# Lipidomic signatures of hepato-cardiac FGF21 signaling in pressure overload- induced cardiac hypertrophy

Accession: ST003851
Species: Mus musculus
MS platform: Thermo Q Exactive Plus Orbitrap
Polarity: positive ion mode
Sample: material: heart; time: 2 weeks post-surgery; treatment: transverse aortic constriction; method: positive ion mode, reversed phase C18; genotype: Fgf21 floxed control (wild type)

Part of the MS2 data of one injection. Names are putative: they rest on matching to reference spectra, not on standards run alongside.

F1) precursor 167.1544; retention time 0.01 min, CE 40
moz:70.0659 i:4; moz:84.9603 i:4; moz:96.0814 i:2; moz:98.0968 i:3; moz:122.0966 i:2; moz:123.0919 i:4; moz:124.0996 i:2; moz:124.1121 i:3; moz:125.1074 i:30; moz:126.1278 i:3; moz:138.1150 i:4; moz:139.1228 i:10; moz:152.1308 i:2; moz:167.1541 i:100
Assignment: Composition C10H19N2+; not identified further. (p = 0.99).
Peak formulas, by exact mass: m/z 167.1541 C10H19N2+ precursor | m/z 139.1228 C8H15N2+ (loss of C2H4) | m/z 126.1278 C8H16N+ (loss of C2H3N) | m/z 125.1074 C7H13N2+ (loss of C3H6) | m/z 124.1121 C8H14N+ (loss of C2H5N) | m/z 123.0919 C7H11N2+ (loss of C3H8) | m/z 122.0966 C8H12N+ (loss of C2H7N) | m/z 98.0968 C6H12N+ (loss of C4H7N) | m/z 96.0814 C6H10N+ (loss of C4H9N) | m/z 70.0659 C4H8N+ (loss of C6H11N)

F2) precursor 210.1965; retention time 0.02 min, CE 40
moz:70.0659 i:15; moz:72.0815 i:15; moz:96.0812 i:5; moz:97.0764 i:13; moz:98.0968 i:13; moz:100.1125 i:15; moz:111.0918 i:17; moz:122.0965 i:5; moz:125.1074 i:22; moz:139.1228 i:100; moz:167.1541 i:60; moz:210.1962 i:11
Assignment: Composition C12H24N3+; not identified further. (p = 0.98).
Peak formulas, by exact mass: m/z 210.1962 C12H24N3+ precursor | m/z 167.1541 C10H19N2+ (loss of C2H5N) | m/z 139.1228 C8H15N2+ (loss of C4H9N) | m/z 125.1074 C7H13N2+ (loss of C5H11N) | m/z 122.0965 C8H12N+ (loss of C4H12N2) | m/z 111.0918 C6H11N2+ (loss of C6H13N) | m/z 100.1125 C6H14N+ | m/z 98.0968 C6H12N+ | m/z 97.0764 C5H9N2+ | m/z 96.0812 C6H10N+ | m/z 72.0815 C4H10N+ | m/z 70.0659 C4H8N+

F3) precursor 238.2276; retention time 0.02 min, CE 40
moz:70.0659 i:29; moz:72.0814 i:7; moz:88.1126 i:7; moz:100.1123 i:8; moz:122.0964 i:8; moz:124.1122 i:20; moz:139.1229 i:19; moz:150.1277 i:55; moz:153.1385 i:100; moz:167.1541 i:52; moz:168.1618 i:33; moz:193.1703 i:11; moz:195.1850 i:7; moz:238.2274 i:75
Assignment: Composition C14H28N3+; not identified further. (p = 0.95).
Peak formulas, by exact mass: m/z 238.2274 C14H28N3+ precursor | m/z 193.1703 C12H21N2+ (loss of C2H7N) | m/z 167.1541 C10H19N2+ (loss of C4H9N) | m/z 153.1385 C9H17N2+ (loss of C5H11N) | m/z 150.1277 C10H16N+ (loss of C4H12N2) | m/z 139.1229 C8H15N2+ (loss of C6H13N) | m/z 124.1122 C8H14N+ | m/z 122.0964 C8H12N+ | m/z 100.1123 C6H14N+ | m/z 88.1126 C5H14N+ | m/z 72.0814 C4H10N+ | m/z 70.0659 C4H8N+

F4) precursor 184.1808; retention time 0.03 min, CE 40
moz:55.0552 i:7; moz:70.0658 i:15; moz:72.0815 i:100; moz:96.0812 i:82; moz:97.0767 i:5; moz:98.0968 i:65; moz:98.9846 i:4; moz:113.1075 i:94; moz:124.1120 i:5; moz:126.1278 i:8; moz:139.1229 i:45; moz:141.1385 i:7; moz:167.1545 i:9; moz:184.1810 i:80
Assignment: Composition C10H22N3+; not identified further. (p = 0.99).
Ranked candidates for C10H21N3 [M+H]+: N'-(3,4,5,6-tetrahydro-2H-azepin-7-yl)butane-1,4-diamine, NCCCCNC1=NCCCCC1, p=21% | other, p=79%
Peak formulas, by exact mass: m/z 184.1810 C10H22N3+ precursor | m/z 167.1545 C10H19N2+ (loss of NH3) | m/z 141.1385 C8H17N2+ (loss of C2H5N) | m/z 139.1229 C8H15N2+ (loss of C2H7N) | m/z 126.1278 C8H16N+ (loss of C2H6N2) | m/z 124.1120 C8H14N+ (loss of C2H8N2) | m/z 113.1075 C6H13N2+ (loss of C4H9N) | m/z 98.0968 C6H12N+ (loss of C4H10N2) | m/z 97.0767 C5H9N2+ (loss of C5H13N) | m/z 96.0812 C6H10N+ (loss of C4H12N2) | m/z 72.0815 C4H10N+ | m/z 70.0658 C4H8N+ | m/z 55.0552 C4H7+

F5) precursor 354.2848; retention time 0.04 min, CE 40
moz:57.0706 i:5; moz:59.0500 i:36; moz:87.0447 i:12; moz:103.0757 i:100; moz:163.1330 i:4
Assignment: Ion C17H40NO6+, likely [M+NH4]+ of C17H36O6; structure open. (p = 0.94).
Ranked candidates for C17H36O6 [M+NH4]+: CCCCOCCOCCOCOCCOCCOCCCC, p=28% | other, p=72%
Peak formulas, by exact mass: m/z 163.1330 C8H19O3+ | m/z 103.0757 C5H11O2+ | m/z 87.0447 C4H7O2+ | m/z 59.0500 C3H7O+ | m/z 57.0706 C4H9+

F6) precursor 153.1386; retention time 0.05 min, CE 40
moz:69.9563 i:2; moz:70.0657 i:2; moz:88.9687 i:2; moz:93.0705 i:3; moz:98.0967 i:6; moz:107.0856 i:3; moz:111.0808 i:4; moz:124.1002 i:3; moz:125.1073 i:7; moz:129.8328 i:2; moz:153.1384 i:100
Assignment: Composition C9H17N2+; not identified further. (p = 0.99).
Peak formulas, by exact mass: m/z 153.1384 C9H17N2+ precursor | m/z 125.1073 C7H13N2+ (loss of C2H4) | m/z 107.0856 C8H11+ (loss of CH6N2) | m/z 98.0967 C6H12N+ (loss of C3H5N) | m/z 93.0705 C7H9+ (loss of C2H8N2) | m/z 70.0657 C4H8N+ (loss of C5H9N)

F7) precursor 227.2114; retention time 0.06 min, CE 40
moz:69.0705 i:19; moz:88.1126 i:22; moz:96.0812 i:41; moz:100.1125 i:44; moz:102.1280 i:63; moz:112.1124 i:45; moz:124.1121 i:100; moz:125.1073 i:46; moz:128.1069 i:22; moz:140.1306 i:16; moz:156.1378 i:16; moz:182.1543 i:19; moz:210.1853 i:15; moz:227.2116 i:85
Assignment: Ion C13H27N2O+, likely [M+H]+ of C13H26N2O; structure open. (p = 0.71).
Peak formulas, by exact mass: m/z 227.2116 C13H27N2O+ precursor | m/z 210.1853 C13H24NO+ (loss of NH3) | m/z 182.1543 C11H20NO+ (loss of C2H7N) | m/z 156.1378 C9H18NO+ (loss of C4H9N) | m/z 128.1069 C7H14NO+ (loss of C6H13N) | m/z 125.1073 C7H13N2+ | m/z 124.1121 C8H14N+ | m/z 112.1124 C7H14N+ | m/z 102.1280 C6H16N+ | m/z 100.1125 C6H14N+ | m/z 96.0812 C6H10N+ | m/z 88.1126 C5H14N+ | m/z 69.0705 C5H9+

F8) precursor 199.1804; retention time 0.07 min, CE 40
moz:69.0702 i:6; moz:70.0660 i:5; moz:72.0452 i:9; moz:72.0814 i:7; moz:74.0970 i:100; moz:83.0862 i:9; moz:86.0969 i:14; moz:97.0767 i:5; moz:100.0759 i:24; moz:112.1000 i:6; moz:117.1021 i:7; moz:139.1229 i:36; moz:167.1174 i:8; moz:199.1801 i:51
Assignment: Ion C11H23N2O+, likely [M+H]+ of C11H22N2O; structure open. (p = 0.89).
Ranked candidates for C11H22N2O [M+H]+: 3-cyclohexyl-1,1-diethylurea, CCN(CC)C(=O)NC1CCCCC1, p=20% | other, p=80%
Peak formulas, by exact mass: m/z 199.1801 C11H23N2O+ precursor | m/z 139.1229 C8H15N2+ (loss of C3H8O) | m/z 117.1021 C5H13N2O+ (loss of C6H10) | m/z 100.0759 C5H10NO+ (loss of C6H13N) | m/z 97.0767 C5H9N2+ | m/z 86.0969 C5H12N+ | m/z 83.0862 C6H11+ | m/z 74.0970 C4H12N+ | m/z 72.0814 C4H10N+ | m/z 72.0452 C3H6NO+ | m/z 70.0660 C4H8N+ | m/z 69.0702 C5H9+

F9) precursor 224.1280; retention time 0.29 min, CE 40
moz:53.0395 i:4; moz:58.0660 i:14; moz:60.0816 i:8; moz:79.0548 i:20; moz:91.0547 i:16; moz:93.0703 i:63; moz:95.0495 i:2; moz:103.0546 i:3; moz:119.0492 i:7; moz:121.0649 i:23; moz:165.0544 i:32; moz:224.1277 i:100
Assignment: Composition C12H18NO3+; not identified further. (p = 1.00).
Ranked candidates for C12H18NO3 [M]+: tyrosine betaine, C[N+](C)(C)C(Cc1ccc(O)cc1)C(=O)O, p=10% | C[N+](C)(C)CC(OC(=O)O)c1ccccc1 (in silico), p=5% | other, p=85%
Peak formulas, by exact mass: m/z 224.1277 C12H18NO3+ precursor | m/z 165.0544 C9H9O3+ (loss of C3H9N) | m/z 121.0649 C8H9O+ | m/z 119.0492 C8H7O+ | m/z 103.0546 C8H7+ | m/z 93.0703 C7H9+ | m/z 91.0547 C7H7+ | m/z 79.0548 C6H7+ | m/z 60.0816 C3H10N+ | m/z 58.0660 C3H8N+ | m/z 53.0395 C4H5+

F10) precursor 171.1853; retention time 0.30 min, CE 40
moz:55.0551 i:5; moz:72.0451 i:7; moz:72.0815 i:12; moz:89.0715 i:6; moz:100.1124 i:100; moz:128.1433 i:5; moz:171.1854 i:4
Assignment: Ion C10H23N2+, likely [M+H]+ of C10H22N2; structure open. (p = 0.89).
Peak formulas, by exact mass: m/z 171.1854 C10H23N2+ precursor | m/z 128.1433 C8H18N+ (loss of C2H5N) | m/z 100.1124 C6H14N+ (loss of C4H9N) | m/z 72.0815 C4H10N+ (loss of C6H13N) | m/z 55.0551 C4H7+

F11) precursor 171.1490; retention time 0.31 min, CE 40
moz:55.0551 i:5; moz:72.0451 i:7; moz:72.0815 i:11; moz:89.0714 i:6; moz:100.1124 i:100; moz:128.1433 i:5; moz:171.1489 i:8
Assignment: Ion C9H19N2O+, likely [M+H]+ of C9H18N2O; structure open. (p = 0.92).
Ranked candidates for C9H18N2O [M+H]+: 3-amino-N-cyclohexylpropanamide, NCCC(=O)NC1CCCCC1, p=4% | 1-Cyclohexyl-3-ethylurea, CCNC(=O)NC1CCCCC1, p=4% | 2-amino-N-cyclohexylpropanamide, CC(N)C(=O)NC1CCCCC1, p=3% | other, p=89%
Peak formulas, by exact mass: m/z 171.1489 C9H19N2O+ precursor | m/z 128.1433 C8H18N+ (loss of HNCO) | m/z 100.1124 C6H14N+ (loss of C3H5NO) | m/z 89.0714 C3H9N2O+ (loss of C6H10) | m/z 72.0815 C4H10N+ (loss of C5H9NO) | m/z 72.0451 C3H6NO+ (loss of C6H13N) | m/z 55.0551 C4H7+

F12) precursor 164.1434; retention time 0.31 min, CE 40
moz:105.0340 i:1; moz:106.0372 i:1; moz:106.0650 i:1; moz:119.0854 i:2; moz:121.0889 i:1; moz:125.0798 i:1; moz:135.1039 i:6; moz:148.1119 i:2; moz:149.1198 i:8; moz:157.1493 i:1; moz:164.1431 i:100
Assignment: Ion C11H18N+, likely [M+H]+ of C11H17N; structure open. (p = 0.93).
Peak formulas, by exact mass: m/z 164.1431 C11H18N+ precursor | m/z 149.1198 C10H15N+• | m/z 148.1119 C10H14N+ (loss of CH4) | m/z 135.1039 C9H13N+• | m/z 121.0889 C8H11N+• | m/z 119.0854 C9H11+ (loss of C2H7N) | m/z 106.0650 C7H8N+ (loss of C4H10)

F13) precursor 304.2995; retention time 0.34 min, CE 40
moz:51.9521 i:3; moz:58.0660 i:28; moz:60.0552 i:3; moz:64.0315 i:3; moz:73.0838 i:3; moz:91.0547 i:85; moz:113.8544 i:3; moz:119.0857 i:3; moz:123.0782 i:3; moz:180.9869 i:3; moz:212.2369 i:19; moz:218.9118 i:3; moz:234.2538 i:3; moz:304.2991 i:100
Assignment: [M]+ of C21H38N: Benzododecinium, CCCCCCCCCCCC[N+](C)(C)Cc1ccccc1, or an isomer much like it. (p = 0.95).
Ranked candidates for C21H38N [M]+: Benzododecinium, CCCCCCCCCCCC[N+](C)(C)Cc1ccccc1, p=95% | other, p=5%
Peak formulas, by exact mass: m/z 304.2991 C21H38N+ precursor | m/z 212.2369 C14H30N+ (loss of C7H8) | m/z 91.0547 C7H7+ | m/z 58.0660 C3H8N+

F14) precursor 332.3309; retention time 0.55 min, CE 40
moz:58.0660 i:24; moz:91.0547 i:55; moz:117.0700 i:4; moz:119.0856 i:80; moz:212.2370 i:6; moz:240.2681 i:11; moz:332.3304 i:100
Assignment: Ion formula probably C23H42N+. (p = 0.79).
Peak formulas, by exact mass: m/z 332.3304 C23H42N+ precursor | m/z 240.2681 C16H34N+ (loss of C7H8) | m/z 212.2370 C14H30N+ | m/z 119.0856 C9H11+ | m/z 117.0700 C9H9+ | m/z 91.0547 C7H7+ | m/z 58.0660 C3H8N+

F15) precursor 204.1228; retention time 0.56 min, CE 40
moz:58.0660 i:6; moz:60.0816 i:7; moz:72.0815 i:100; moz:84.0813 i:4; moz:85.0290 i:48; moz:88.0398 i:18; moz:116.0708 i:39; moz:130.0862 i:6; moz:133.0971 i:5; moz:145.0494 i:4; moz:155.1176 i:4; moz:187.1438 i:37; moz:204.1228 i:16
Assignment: Composition C9H18NO4+; not identified further. (p = 0.99).
Peak formulas, by exact mass: m/z 204.1228 C9H18NO4+ precursor | m/z 145.0494 C6H9O4+ (loss of C3H9N) | m/z 130.0862 C6H12NO2+ (loss of C3H6O2) | m/z 116.0708 C5H10NO2+ (loss of C4H8O2) | m/z 88.0398 C3H6NO2+ | m/z 85.0290 C4H5O2+ | m/z 84.0813 C5H10N+ | m/z 72.0815 C4H10N+ | m/z 60.0816 C3H10N+ | m/z 58.0660 C3H8N+

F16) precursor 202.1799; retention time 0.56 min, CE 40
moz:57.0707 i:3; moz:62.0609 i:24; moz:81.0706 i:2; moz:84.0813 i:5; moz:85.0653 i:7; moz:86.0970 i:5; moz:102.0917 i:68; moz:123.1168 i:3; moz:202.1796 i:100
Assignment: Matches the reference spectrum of 4-Hydroxy-1-(2-hydroxyethyl)-2,2,6,6-tetramethylpiperidine. Formula C11H23NO2, ion [M+H]+, structure CC1(C)CC(O)CC(C)(C)N1CCO.
Peak formulas, by exact mass: m/z 202.1796 C11H24NO2+ precursor | m/z 123.1168 C9H15+ (loss of C2H9NO2) | m/z 102.0917 C5H12NO+ | m/z 85.0653 C5H9O+ | m/z 84.0813 C5H10N+ tetrahydropyridinium (piperidine type) | m/z 81.0706 C6H9+ | m/z 62.0609 C2H8NO+ | m/z 57.0707 C4H9+

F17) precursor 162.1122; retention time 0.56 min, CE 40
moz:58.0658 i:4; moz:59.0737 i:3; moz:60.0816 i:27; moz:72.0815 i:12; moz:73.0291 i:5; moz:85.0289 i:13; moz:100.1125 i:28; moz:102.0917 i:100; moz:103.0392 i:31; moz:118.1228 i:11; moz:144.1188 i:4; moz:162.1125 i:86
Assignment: Composition C7H16NO3+; not identified further. (p = 1.00).
Peak formulas, by exact mass: m/z 162.1125 C7H16NO3+ precursor | m/z 118.1228 C6H16NO+ (loss of CO2) | m/z 103.0392 C4H7O3+ (loss of C3H9N) | m/z 102.0917 C5H12NO+ (loss of C2H4O2) | m/z 100.1125 C6H14N+ (loss of CH2O3) | m/z 85.0289 C4H5O2+ (loss of C3H11NO) | m/z 73.0291 C3H5O2+ (loss of C4H11NO) | m/z 72.0815 C4H10N+ (loss of C3H6O3) | m/z 60.0816 C3H10N+ | m/z 58.0658 C3H8N+

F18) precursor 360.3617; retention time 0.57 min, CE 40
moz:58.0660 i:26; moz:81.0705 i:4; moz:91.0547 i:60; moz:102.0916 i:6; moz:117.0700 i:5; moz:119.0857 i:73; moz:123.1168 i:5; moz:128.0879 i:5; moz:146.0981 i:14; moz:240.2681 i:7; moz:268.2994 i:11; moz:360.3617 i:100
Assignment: Ion C25H46N+, likely [M]+ of C25H46N; structure open. (p = 0.96).
Ranked candidates for C25H46N [M]+: (4-ethylphenyl)methyl-dimethyl-tetradecylazanium, CCCCCCCCCCCCCC[N+](C)(C)Cc1ccc(CC)cc1, p=49% | Cetalkonium, CCCCCCCCCCCCCCCC[N+](C)(C)Cc1ccccc1, p=13% | other, p=38%
Peak formulas, by exact mass: m/z 360.3617 C25H46N+ precursor | m/z 268.2994 C18H38N+ (loss of C7H8) | m/z 240.2681 C16H34N+ | m/z 123.1168 C9H15+ | m/z 119.0857 C9H11+ | m/z 117.0700 C9H9+ | m/z 91.0547 C7H7+ | m/z 81.0705 C6H9+ | m/z 58.0660 C3H8N+

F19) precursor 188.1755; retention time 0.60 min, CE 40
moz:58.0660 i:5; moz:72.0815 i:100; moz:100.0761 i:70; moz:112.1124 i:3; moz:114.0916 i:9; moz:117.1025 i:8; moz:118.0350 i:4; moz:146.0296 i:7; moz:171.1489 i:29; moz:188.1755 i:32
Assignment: [M+H]+, C9H21N3O, CC(=O)NCCCNCCCCN, N1-Acetylspermidine [level 2].
Peak formulas, by exact mass: m/z 188.1755 C9H22N3O+ precursor | m/z 171.1489 C9H19N2O+ (loss of NH3) | m/z 117.1025 C5H13N2O+ (piece *NCCCNC(C)=O) | m/z 114.0916 C6H12NO+ (loss of C3H10N2) | m/z 112.1124 C7H14N+ (loss of C2H8N2O) | m/z 100.0761 C5H10NO+ (piece *CCCNC(C)=O) | m/z 72.0815 C4H10N+ (piece *CCCCN) | m/z 58.0660 C3H8N+

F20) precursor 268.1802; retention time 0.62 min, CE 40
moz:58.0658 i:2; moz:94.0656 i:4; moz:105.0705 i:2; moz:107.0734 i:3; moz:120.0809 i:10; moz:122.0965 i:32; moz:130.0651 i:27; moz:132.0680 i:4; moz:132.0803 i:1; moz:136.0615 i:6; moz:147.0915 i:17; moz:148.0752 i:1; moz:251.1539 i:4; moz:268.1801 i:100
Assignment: Ion C17H22N3+, likely [M+H]+ of C17H21N3; structure open. (p = 0.95).
Peak formulas, by exact mass: m/z 268.1801 C17H22N3+ precursor | m/z 251.1539 C17H19N2+ (loss of NH3) | m/z 147.0915 C9H11N2+ | m/z 130.0651 C9H8N+ | m/z 122.0965 C8H12N+ | m/z 120.0809 C8H10N+ | m/z 105.0705 C8H9+ | m/z 94.0656 C6H8N+ | m/z 58.0658 C3H8N+

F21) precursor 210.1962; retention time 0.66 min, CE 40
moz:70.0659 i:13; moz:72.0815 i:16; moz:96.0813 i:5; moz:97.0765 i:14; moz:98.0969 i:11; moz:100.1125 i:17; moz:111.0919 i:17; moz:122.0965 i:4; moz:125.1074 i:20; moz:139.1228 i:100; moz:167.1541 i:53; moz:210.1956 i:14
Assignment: Composition C12H24N3+; not identified further. (p = 0.98).
Peak formulas, by exact mass: m/z 210.1956 C12H24N3+ precursor | m/z 167.1541 C10H19N2+ (loss of C2H5N) | m/z 139.1228 C8H15N2+ (loss of C4H9N) | m/z 125.1074 C7H13N2+ (loss of C5H11N) | m/z 111.0919 C6H11N2+ (loss of C6H13N) | m/z 100.1125 C6H14N+ | m/z 98.0969 C6H12N+ | m/z 97.0765 C5H9N2+ | m/z 96.0813 C6H10N+ | m/z 72.0815 C4H10N+ | m/z 70.0659 C4H8N+

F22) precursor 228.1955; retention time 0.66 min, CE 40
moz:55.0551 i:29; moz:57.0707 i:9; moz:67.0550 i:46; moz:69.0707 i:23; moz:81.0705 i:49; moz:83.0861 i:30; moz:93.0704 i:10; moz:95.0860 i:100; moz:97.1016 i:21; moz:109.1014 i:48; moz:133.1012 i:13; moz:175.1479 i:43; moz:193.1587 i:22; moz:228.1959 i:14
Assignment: Composition C13H26NO2+; not identified further. (p = 1.00).
Peak formulas, by exact mass: m/z 228.1959 C13H26NO2+ precursor | m/z 193.1587 C13H21O+ (loss of H2O + NH3) | m/z 175.1479 C13H19+ (loss of 2 H2O + NH3) | m/z 133.1012 C10H13+ (loss of C3H13NO2) | m/z 109.1014 C8H13+ | m/z 97.1016 C7H13+ | m/z 95.0860 C7H11+ | m/z 93.0704 C7H9+ | m/z 83.0861 C6H11+ | m/z 81.0705 C6H9+ | m/z 69.0707 C5H9+ | m/z 67.0550 C5H7+ | m/z 57.0707 C4H9+ | m/z 55.0551 C4H7+

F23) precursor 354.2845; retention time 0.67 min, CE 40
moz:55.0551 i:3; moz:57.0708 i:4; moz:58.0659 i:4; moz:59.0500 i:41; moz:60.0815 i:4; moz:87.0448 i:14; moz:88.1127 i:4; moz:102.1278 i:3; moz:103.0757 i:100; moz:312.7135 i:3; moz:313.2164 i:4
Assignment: Ion C17H40NO6+, likely [M+NH4]+ of C17H36O6; structure open. (p = 0.93).
Ranked candidates for C17H36O6 [M+NH4]+: CCCCOCCOCCOCOCCOCCOCCCC, p=28% | other, p=72%
Peak formulas, by exact mass: m/z 103.0757 C5H11O2+ | m/z 87.0448 C4H7O2+ | m/z 59.0500 C3H7O+ | m/z 57.0708 C4H9+

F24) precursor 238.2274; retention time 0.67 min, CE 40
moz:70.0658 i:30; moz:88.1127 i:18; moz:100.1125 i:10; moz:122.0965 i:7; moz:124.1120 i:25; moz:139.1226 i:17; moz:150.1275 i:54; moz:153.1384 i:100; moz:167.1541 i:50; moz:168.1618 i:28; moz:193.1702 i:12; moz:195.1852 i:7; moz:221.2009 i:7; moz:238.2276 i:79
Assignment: Composition C14H28N3+; not identified further. (p = 0.95).
Peak formulas, by exact mass: m/z 238.2276 C14H28N3+ precursor | m/z 221.2009 C14H25N2+ (loss of NH3) | m/z 195.1852 C12H23N2+ (loss of C2H5N) | m/z 193.1702 C12H21N2+ (loss of C2H7N) | m/z 167.1541 C10H19N2+ (loss of C4H9N) | m/z 153.1384 C9H17N2+ (loss of C5H11N) | m/z 150.1275 C10H16N+ (loss of C4H12N2) | m/z 139.1226 C8H15N2+ (loss of C6H13N) | m/z 124.1120 C8H14N+ | m/z 122.0965 C8H12N+ | m/z 100.1125 C6H14N+ | m/z 88.1127 C5H14N+ | m/z 70.0658 C4H8N+

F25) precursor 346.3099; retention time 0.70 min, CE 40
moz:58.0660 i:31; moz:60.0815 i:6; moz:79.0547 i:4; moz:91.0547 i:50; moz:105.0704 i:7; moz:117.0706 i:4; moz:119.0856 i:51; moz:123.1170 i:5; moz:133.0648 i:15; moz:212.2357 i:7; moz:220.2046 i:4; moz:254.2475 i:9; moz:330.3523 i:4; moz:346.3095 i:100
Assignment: Composition C23H40NO+; not identified further. (p = 0.98).
Peak formulas, by exact mass: m/z 346.3095 C23H40NO+ precursor | m/z 254.2475 C16H32NO+ (loss of C7H8) | m/z 133.0648 C9H9O+ | m/z 123.1170 C9H15+ | m/z 119.0856 C9H11+ | m/z 117.0706 C9H9+ | m/z 105.0704 C8H9+ | m/z 91.0547 C7H7+ | m/z 79.0547 C6H7+ | m/z 60.0815 C3H10N+ | m/z 58.0660 C3H8N+

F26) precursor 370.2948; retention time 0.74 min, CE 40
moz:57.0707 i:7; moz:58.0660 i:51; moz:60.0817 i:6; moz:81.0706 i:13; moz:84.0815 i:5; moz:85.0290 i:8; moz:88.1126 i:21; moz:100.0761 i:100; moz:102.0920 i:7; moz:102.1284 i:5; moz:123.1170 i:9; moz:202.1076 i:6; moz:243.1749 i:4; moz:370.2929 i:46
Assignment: Composition C21H40NO4+; not identified further. (p = 0.99).
Peak formulas, by exact mass: m/z 370.2929 C21H40NO4+ precursor | m/z 202.1076 C9H16NO4+ | m/z 123.1170 C9H15+ | m/z 102.1284 C6H16N+ | m/z 102.0920 C5H12NO+ | m/z 100.0761 C5H10NO+ | m/z 88.1126 C5H14N+ | m/z 85.0290 C4H5O2+ | m/z 84.0815 C5H10N+ | m/z 81.0706 C6H9+ | m/z 60.0817 C3H10N+ | m/z 58.0660 C3H8N+ | m/z 57.0707 C4H9+

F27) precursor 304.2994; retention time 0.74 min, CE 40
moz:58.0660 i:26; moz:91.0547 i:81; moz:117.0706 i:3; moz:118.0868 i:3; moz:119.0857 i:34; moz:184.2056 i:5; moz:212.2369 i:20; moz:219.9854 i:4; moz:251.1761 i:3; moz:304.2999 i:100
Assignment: [M]+ of C21H38N: Benzododecinium, CCCCCCCCCCCC[N+](C)(C)Cc1ccccc1, or an isomer much like it. (p = 0.93).
Ranked candidates for C21H38N [M]+: Benzododecinium, CCCCCCCCCCCC[N+](C)(C)Cc1ccccc1, p=93% | other, p=7%
Peak formulas, by exact mass: m/z 304.2999 C21H38N+ precursor | m/z 212.2369 C14H30N+ (loss of C7H8) | m/z 184.2056 C12H26N+ | m/z 119.0857 C9H11+ | m/z 91.0547 C7H7+ | m/z 58.0660 C3H8N+

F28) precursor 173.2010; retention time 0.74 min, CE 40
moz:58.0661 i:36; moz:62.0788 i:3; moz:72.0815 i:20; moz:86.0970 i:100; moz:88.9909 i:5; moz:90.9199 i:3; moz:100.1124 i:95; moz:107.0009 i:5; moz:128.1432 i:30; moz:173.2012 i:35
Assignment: Ion C10H25N2+, likely [M+H]+ of C10H24N2; structure open. (p = 0.97).
Ranked candidates for C10H24N2 [M+H]+: 1-N,1-N,3-N-triethylbutane-1,3-diamine, CCNC(C)CCN(CC)CC, p=14% | other, p=86%
Peak formulas, by exact mass: m/z 173.2012 C10H25N2+ precursor | m/z 128.1432 C8H18N+ (loss of C2H7N) | m/z 100.1124 C6H14N+ (loss of C4H11N) | m/z 86.0970 C5H12N+ (loss of C5H13N) | m/z 72.0815 C4H10N+ | m/z 58.0661 C3H8N+

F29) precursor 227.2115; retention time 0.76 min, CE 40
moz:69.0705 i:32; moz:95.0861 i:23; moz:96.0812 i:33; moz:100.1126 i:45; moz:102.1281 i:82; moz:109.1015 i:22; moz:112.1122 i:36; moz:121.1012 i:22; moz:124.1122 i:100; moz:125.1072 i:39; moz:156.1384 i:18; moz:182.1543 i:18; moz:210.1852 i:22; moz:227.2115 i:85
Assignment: Ion C13H27N2O+, likely [M+H]+ of C13H26N2O; structure open. (p = 0.70).
Peak formulas, by exact mass: m/z 227.2115 C13H27N2O+ precursor | m/z 210.1852 C13H24NO+ (loss of NH3) | m/z 182.1543 C11H20NO+ (loss of C2H7N) | m/z 156.1384 C9H18NO+ (loss of C4H9N) | m/z 125.1072 C7H13N2+ | m/z 124.1122 C8H14N+ | m/z 121.1012 C9H13+ | m/z 112.1122 C7H14N+ | m/z 109.1015 C8H13+ | m/z 102.1281 C6H16N+ | m/z 100.1126 C6H14N+ | m/z 96.0812 C6H10N+ | m/z 95.0861 C7H11+ | m/z 69.0705 C5H9+

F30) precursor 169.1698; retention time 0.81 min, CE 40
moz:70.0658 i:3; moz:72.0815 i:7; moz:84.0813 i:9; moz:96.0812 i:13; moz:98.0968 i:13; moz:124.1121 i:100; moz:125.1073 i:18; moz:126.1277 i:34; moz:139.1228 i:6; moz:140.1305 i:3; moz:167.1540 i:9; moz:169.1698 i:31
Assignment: Ion C10H21N2+, likely [M+H]+ of C10H20N2; structure open. (p = 0.92).
Peak formulas, by exact mass: m/z 169.1698 C10H21N2+ precursor | m/z 139.1228 C8H15N2+ (loss of C2H6) | m/z 126.1277 C8H16N+ (loss of C2H5N) | m/z 125.1073 C7H13N2+ (loss of C3H8) | m/z 124.1121 C8H14N+ (loss of C2H7N) | m/z 98.0968 C6H12N+ (loss of C4H9N) | m/z 96.0812 C6H10N+ (loss of C4H11N) | m/z 84.0813 C5H10N+ (loss of C5H11N) | m/z 72.0815 C4H10N+ (loss of C6H11N)

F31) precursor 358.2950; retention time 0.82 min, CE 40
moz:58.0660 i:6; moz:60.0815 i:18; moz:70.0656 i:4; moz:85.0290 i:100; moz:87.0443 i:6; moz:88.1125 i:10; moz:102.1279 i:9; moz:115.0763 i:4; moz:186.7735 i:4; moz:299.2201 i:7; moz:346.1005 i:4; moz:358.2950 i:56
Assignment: Fragments are those of a acylcarnitine. Mass fits CAR 13:0, C20H39NO4, as [M+H]+. Branching and the place of the chain on the backbone are not determined.
Peak formulas, by exact mass: m/z 358.2950 C20H40NO4+ precursor | m/z 102.1279 C6H16N+ | m/z 88.1125 C5H14N+ | m/z 87.0443 C4H7O2+ | m/z 85.0290 C4H5O2+ | m/z 70.0656 C4H8N+ | m/z 60.0815 C3H10N+ | m/z 58.0660 C3H8N+

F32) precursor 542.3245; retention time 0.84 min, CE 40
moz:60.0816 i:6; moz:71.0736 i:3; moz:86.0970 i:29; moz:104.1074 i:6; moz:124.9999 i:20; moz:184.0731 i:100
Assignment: Level 3: LPC 20:5 | C28H48NO7P | [M+H]+.
Peak formulas, by exact mass: m/z 184.0731 C5H15NO4P+ | m/z 124.9999 C2H6O4P+ | m/z 104.1074 C5H14NO+ | m/z 86.0970 C5H12N+ | m/z 60.0816 C3H10N+

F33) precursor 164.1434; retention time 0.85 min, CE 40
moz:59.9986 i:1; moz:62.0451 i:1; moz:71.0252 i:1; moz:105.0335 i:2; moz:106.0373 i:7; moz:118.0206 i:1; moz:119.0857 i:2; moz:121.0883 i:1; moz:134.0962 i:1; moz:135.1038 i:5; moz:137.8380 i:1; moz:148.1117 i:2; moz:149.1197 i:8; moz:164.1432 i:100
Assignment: Ion C11H18N+, likely [M+H]+ of C11H17N; structure open. (p = 0.92).
Peak formulas, by exact mass: m/z 164.1432 C11H18N+ precursor | m/z 149.1197 C10H15N+• | m/z 148.1117 C10H14N+ (loss of CH4) | m/z 135.1038 C9H13N+• | m/z 134.0962 C9H12N+ (loss of C2H6) | m/z 121.0883 C8H11N+• | m/z 119.0857 C9H11+ (loss of C2H7N)
